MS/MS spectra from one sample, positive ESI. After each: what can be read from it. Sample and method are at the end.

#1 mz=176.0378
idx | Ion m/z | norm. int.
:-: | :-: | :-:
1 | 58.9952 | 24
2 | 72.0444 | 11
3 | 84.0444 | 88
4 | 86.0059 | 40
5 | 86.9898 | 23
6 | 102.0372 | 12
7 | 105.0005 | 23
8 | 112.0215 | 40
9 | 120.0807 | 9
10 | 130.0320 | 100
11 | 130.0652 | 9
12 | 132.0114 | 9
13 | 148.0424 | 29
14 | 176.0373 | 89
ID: The ion is C6H10NO3S+. Class: Carboxylic acids and derivatives. Confidence 1.00. Elutes at 68 s.
Peak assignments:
58.9952 = C2H3S+
72.0444 = C3H6NO+
84.0444 = C4H6NO+ (loss of C2H4O2S)
86.0059 = C3H4NS+ (loss of C3H6O3)
86.9898 = C3H3OS+ (loss of C3H7NO2)
102.0372 = C4H8NS+ (loss of C2H2O3)
105.0005 = C3H5O2S+ (loss of C3H5NO)
112.0215 = C5H6NS+ (loss of CH2O2 + H2O)
130.0320 = C5H8NOS+ (loss of CH2O2)
132.0114 = C4H6NO2S+ (loss of C2H4O)
148.0424 = C5H10NO2S+ (loss of CO)
176.0373 = precursor

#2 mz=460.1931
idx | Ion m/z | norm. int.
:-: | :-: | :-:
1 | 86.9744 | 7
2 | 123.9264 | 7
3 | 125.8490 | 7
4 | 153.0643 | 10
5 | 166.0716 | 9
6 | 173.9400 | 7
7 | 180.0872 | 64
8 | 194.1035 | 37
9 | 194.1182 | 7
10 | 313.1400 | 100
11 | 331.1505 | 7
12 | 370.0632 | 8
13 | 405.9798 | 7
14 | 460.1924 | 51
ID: 5-methyltetrahydrofolic acid, CN1c2c(nc(N)[nH]c2=O)NCC1CNc1ccc(C(=O)NC(CCC(=O)O)C(=O)O)cc1; C20H25N7O6, [M+H]+. No standard was run. Class: Pteridines and derivatives. Confidence 0.93. Elutes at 146 s.
Possible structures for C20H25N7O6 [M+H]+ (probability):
5-methyltetrahydrofolic acid, CN1c2c(nc(N)[nH]c2=O)NCC1CNc1ccc(C(=O)NC(CCC(=O)O)C(=O)O)cc1 93%
none of these 7%
Peak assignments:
153.0643 = C5H7N5O+•
194.1035 = C8H12N5O+
194.1182 = C11H16NO2+
331.1505 = C15H19N6O3+
460.1924 = precursor

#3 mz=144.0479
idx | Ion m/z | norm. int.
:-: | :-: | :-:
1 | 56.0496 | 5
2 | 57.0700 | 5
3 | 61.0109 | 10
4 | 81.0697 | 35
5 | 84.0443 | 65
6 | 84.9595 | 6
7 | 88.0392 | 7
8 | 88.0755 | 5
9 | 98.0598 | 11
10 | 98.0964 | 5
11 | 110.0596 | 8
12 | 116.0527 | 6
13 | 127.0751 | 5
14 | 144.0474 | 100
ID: The ion is C6H10NOS+. Confidence 0.96. Elutes at 209 s.
Possible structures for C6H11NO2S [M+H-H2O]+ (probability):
3-(1,3-thiazolidin-2-yl)propanoic acid, O=C(O)CCC1NCCS1 23%
O=C(O)C=CCNCCS (in silico) 13%
none of these 64%
Peak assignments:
56.0496 = C3H6N+ (loss of C3H4OS)
57.0700 = C4H9+ (loss of C2HNOS)
61.0109 = C2H5S+ (loss of C4H5NO)
81.0697 = C6H9+ (loss of HNOS)
84.0443 = C4H6NO+ (loss of C2H4S)
98.0598 = C5H8NO+ (loss of CH2S)
110.0596 = C6H8NO+ (loss of H2S)
116.0527 = C5H10NS+ (loss of CO)
144.0474 = precursor

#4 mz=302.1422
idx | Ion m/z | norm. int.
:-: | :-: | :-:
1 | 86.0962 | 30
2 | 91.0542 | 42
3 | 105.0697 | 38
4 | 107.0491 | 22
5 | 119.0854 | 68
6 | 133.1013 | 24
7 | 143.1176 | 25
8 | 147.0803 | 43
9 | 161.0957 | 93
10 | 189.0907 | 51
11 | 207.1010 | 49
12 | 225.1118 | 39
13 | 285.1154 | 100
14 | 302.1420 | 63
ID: The ion is C14H24NO4S+. Confidence 0.92. Elutes at 250 s.
Peak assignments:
91.0542 = C7H7+
105.0697 = C8H9+
107.0491 = C7H7O+
119.0854 = C9H11+
133.1013 = C10H13+
147.0803 = C10H11O+
161.0957 = C11H13O+
189.0907 = C12H13O2+
207.1010 = C12H15O3+ (loss of C2H9NOS)
225.1118 = C12H17O4+ (loss of C2H7NS)
285.1154 = C14H21O4S+ (loss of NH3)
302.1420 = precursor

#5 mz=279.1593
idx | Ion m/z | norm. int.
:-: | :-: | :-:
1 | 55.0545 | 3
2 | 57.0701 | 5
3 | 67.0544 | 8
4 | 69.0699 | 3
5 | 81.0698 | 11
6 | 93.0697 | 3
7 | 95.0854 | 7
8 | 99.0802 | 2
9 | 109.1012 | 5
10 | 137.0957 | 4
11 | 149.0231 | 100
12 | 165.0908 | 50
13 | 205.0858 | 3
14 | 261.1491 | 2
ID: The ion is C16H23O4+. Confidence 1.00. Elutes at 286 s.
Peak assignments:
57.0701 = C4H9+
67.0544 = C5H7+
81.0698 = C6H9+
95.0854 = C7H11+
109.1012 = C8H13+
149.0231 = C8H5O3+
165.0908 = C10H13O2+

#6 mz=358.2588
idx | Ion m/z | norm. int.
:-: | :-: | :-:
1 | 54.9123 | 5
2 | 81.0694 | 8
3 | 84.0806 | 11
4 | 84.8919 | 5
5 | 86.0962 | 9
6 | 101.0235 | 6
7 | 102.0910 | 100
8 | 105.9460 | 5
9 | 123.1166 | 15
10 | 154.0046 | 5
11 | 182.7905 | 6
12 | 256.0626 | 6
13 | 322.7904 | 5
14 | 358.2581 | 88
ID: The ion is C19H36NO5+. Confidence 0.90. Elutes at 293 s.
Peak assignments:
81.0694 = C6H9+
84.0806 = C5H10N+
86.0962 = C5H12N+
101.0235 = C4H5O3+
102.0910 = C5H12NO+
123.1166 = C9H15+
358.2581 = precursor

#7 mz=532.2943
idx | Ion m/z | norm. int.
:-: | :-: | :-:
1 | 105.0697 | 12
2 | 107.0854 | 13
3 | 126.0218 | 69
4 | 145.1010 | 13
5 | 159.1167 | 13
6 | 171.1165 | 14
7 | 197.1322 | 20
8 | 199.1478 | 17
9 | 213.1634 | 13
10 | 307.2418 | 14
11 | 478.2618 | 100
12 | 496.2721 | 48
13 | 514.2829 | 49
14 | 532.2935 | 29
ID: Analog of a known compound (CC(CCCNCC(=O)O)C1CCC2C3C(O)CC4CC(O)CCC4(C)C3CC(O)C12C); mass difference +79.9568, +O3S. That gives C26H45NO8S ([M+H]+). The formula is firmer than the structure. Elutes at 299 s.
Peak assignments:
105.0697 = C8H9+
107.0854 = C8H11+
145.1010 = C11H13+
159.1167 = C12H15+
171.1165 = C13H15+
197.1322 = C15H17+
199.1478 = C15H19+
213.1634 = C16H21+
478.2618 = C26H40NO5S+ (loss of 3 H2O)
496.2721 = C26H42NO6S+ (loss of 2 H2O)
514.2829 = C26H44NO7S+ (loss of H2O)
532.2935 = precursor

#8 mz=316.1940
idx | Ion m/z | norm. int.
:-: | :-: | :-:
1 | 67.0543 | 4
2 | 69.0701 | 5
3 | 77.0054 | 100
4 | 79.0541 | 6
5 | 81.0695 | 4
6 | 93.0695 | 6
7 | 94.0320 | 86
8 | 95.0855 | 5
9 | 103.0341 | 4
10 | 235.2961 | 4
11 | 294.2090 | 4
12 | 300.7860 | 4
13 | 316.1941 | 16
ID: The ion is C16H30NO3S+. Confidence 0.92. Elutes at 327 s.
Peak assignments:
67.0543 = C5H7+
69.0701 = C5H9+
77.0054 = C2H5OS+
79.0541 = C6H7+
81.0695 = C6H9+
93.0695 = C7H9+
94.0320 = C2H8NOS+
95.0855 = C7H11+
316.1941 = precursor

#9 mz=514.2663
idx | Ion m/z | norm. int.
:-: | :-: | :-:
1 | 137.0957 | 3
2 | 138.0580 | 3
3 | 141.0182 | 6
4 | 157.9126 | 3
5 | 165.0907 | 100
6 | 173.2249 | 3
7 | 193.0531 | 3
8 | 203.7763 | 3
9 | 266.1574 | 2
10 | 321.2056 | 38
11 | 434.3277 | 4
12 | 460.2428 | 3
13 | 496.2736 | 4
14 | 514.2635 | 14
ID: Ion C25H40NO10+, likely [M+NH4]+ of C25H36O10; structure open. Confidence 0.95. Elutes at 331 s.
Possible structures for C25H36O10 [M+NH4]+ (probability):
alpha-CMBHC glucuronide, Cc1c(C)c2c(c(C)c1OC1OC(C(=O)O)C(O)C(O)C1O)CCC(C)(CCCC(C)C(=O)O)O2 16%
none of these 84%
Peak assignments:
141.0182 = C6H5O4+
165.0907 = C10H13O2+
321.2056 = C19H29O4+
514.2635 = precursor

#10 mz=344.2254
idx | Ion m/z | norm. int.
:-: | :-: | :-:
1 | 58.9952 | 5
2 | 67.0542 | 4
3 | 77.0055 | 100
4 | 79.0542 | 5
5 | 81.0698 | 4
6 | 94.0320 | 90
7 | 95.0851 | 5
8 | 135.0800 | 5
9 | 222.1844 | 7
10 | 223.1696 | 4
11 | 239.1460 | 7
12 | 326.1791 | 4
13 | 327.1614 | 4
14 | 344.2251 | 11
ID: The ion is C18H34NO3S+. Confidence 0.93. Elutes at 354 s.
Peak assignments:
58.9952 = C2H3S+
67.0542 = C5H7+
77.0055 = C2H5OS+
79.0542 = C6H7+
81.0698 = C6H9+
94.0320 = C2H8NOS+
95.0851 = C7H11+
135.0800 = C9H11O+
222.1844 = C14H24NO+
239.1460 = C14H23OS+
344.2251 = precursor

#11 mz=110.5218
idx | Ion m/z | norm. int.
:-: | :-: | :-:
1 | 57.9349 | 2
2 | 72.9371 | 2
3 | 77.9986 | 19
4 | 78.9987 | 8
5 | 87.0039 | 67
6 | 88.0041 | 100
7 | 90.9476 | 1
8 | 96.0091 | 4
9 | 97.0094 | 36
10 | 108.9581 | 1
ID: Not annotated. Elutes at 381 s.

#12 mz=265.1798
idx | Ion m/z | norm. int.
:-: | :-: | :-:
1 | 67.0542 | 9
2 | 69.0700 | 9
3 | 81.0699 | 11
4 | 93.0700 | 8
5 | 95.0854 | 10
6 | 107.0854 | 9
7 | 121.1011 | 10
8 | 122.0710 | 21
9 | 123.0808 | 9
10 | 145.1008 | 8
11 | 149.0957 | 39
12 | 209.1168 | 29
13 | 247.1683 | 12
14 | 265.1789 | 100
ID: The ion is C16H25O3+. Confidence 0.99. Elutes at 383 s.
Possible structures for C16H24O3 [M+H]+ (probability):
dinor-OPDA, CCC=CCC1C(=O)C=CC1CCCCCC(=O)O 18%
none of these 82%
Peak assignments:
67.0542 = C5H7+
69.0700 = C5H9+
81.0699 = C6H9+
93.0700 = C7H9+
95.0854 = C7H11+
107.0854 = C8H11+
121.1011 = C9H13+
123.0808 = C8H11O+
145.1008 = C11H13+
149.0957 = C10H13O+
209.1168 = C12H17O3+ (loss of C4H8)
247.1683 = C16H23O2+ (loss of H2O)
265.1789 = precursor

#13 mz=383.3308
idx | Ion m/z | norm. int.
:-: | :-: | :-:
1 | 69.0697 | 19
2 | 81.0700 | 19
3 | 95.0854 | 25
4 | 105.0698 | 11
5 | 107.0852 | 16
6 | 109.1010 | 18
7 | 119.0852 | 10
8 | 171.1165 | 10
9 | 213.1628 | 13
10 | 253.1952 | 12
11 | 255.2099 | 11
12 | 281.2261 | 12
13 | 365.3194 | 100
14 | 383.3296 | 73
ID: The ion is C27H43O+. Class: Steroids and steroid derivatives. Confidence 1.00. Elutes at 384 s.
Peak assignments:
69.0697 = C5H9+
81.0700 = C6H9+
95.0854 = C7H11+
105.0698 = C8H9+
107.0852 = C8H11+
109.1010 = C8H13+
119.0852 = C9H11+
171.1165 = C13H15+
213.1628 = C16H21+
253.1952 = C19H25+
255.2099 = C19H27+
281.2261 = C21H29+
365.3194 = C27H41+ (loss of H2O)
383.3296 = precursor

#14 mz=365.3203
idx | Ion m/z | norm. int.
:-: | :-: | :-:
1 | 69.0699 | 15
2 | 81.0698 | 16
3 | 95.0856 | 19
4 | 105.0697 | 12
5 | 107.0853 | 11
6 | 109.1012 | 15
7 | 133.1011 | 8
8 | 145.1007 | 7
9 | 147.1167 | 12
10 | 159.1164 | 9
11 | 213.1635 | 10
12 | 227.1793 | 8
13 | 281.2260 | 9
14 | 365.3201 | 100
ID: The ion is C27H41+. Class: Steroids and steroid derivatives. Confidence 0.99. Elutes at 385 s.
Possible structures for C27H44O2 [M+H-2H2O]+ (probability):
CC(C)=CCCC(C)C1CCC2C3C(O)C=C4CC(O)CCC4(C)C3CCC12C 9%
cholesta-5,7-dien-3beta,25-diol, CC(CCCC(C)(C)O)C1CCC2C3=CC=C4CC(O)CCC4(C)C3CCC21C 4%
none of these 87%
Peak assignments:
69.0699 = C5H9+
81.0698 = C6H9+
95.0856 = C7H11+
105.0697 = C8H9+
107.0853 = C8H11+
109.1012 = C8H13+
133.1011 = C10H13+
145.1007 = C11H13+
147.1167 = C11H15+
159.1164 = C12H15+
213.1635 = C16H21+
227.1793 = C17H23+
281.2260 = C21H29+ (loss of C6H12)
365.3201 = precursor

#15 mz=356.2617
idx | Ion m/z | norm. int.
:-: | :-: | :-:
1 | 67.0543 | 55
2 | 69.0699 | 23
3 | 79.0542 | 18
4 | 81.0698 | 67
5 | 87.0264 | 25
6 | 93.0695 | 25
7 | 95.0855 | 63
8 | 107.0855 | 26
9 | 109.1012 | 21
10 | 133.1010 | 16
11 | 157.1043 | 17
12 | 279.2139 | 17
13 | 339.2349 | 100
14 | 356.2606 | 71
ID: Ion C20H38NO2S+; neutral C20H37NO2S, RDBE 3; structure open. Elutes at 403 s.
Peak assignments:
67.0543 = C5H7+
69.0699 = C5H9+
79.0542 = C6H7+
81.0698 = C6H9+
87.0264 = C4H7S+
93.0695 = C7H9+
95.0855 = C7H11+
107.0855 = C8H11+
109.1012 = C8H13+
133.1010 = C10H13+
157.1043 = C9H17S+
279.2139 = C18H31S+ (loss of C2H7NO2)
339.2349 = C20H35O2S+ (loss of NH3)
356.2606 = precursor

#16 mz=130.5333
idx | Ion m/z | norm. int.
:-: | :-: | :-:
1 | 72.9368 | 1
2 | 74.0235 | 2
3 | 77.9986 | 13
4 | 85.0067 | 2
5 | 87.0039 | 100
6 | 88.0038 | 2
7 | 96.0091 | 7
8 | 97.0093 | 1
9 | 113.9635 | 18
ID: No confident match or formula. Elutes at 404 s.

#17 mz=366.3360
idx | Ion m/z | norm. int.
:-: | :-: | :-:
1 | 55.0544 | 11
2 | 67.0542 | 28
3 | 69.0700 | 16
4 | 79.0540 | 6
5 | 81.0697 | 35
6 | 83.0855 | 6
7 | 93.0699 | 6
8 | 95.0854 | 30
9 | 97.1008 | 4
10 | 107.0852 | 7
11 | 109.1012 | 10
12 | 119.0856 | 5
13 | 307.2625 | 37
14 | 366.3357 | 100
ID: The ion is C23H44NO2+. Confidence 1.00. Elutes at 436 s.
Peak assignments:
55.0544 = C4H7+
67.0542 = C5H7+
69.0700 = C5H9+
79.0540 = C6H7+
81.0697 = C6H9+
83.0855 = C6H11+
93.0699 = C7H9+
95.0854 = C7H11+
97.1008 = C7H13+
107.0852 = C8H11+
109.1012 = C8H13+
119.0856 = C9H11+
307.2625 = C20H35O2+ (loss of C3H9N)
366.3357 = precursor

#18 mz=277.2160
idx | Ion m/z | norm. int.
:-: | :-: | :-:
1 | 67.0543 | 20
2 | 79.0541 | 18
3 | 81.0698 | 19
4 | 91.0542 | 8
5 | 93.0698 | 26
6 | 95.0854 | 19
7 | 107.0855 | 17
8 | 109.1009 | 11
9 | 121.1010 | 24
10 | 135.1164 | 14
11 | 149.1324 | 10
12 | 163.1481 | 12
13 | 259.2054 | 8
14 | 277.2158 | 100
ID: FA 18:3;O, C18H30O3, [M+H-H2O]+ (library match). (fatty acid). Elutes at 483 s.
Peak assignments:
67.0543 = C5H7+
79.0541 = C6H7+
81.0698 = C6H9+
91.0542 = C7H7+
93.0698 = C7H9+
95.0854 = C7H11+
107.0855 = C8H11+
109.1009 = C8H13+
121.1010 = C9H13+
135.1164 = C10H15+
149.1324 = C11H17+
163.1481 = C12H19+
259.2054 = C18H27O+ (loss of H2O)
277.2158 = precursor

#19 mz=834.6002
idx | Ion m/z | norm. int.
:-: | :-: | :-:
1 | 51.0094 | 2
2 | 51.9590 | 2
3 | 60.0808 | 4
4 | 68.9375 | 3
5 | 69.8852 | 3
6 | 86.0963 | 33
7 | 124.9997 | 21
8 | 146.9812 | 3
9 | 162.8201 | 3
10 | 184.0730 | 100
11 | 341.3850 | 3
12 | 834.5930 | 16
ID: [M+H]+ of PC 40:6, C48H84NO8P. Confidence 0.97. Elutes at 520 s.
Peak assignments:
60.0808 = C3H10N+
86.0963 = C5H12N+
124.9997 = C2H6O4P+
184.0730 = C5H15NO4P+
834.5930 = precursor

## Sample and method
Organism: Mus musculus
MS platform: Q Exactive
Study: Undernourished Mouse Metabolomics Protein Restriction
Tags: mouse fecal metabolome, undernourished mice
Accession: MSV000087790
